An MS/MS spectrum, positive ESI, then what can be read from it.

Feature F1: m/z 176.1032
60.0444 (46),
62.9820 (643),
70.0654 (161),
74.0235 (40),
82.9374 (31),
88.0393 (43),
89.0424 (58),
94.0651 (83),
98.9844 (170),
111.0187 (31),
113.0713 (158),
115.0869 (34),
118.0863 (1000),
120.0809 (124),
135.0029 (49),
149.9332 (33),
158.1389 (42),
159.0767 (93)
Ion C6H14N3O3+, likely [M+H]+ of C6H13N3O3; structure open. RT = 9.9 min.
Peak formulas, by exact mass: 60.0444 C2H6NO+ loss of C4H8N2O2 | 70.0654 C4H8N+ loss of C2H6N2O3 | 74.0235 C2H4NO2+ loss of C4H10N2O | 88.0393 C3H6NO2+ loss of C3H8N2O | 113.0713 C5H9N2O+ loss of CH5NO2 | 118.0863 C5H12NO2+ loss of CH2N2O | 159.0767 C6H11N2O3+ loss of NH3
Possible structures for C6H13N3O3 [M+H]+ (probability): Citrulline, NC(=O)NCCCC(N)C(=O)O: 14% | none of these: 86%

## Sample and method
Organism: Mus musculus
Acquired on: Q Exactive
Material: bone marrow-derived macrophages
Method: Q Exactive; 13C6-glucose labelling
Dataset: Hexokinase BMDM Metabolomics fully labeled carbon glucose
Tags: Hexokinase
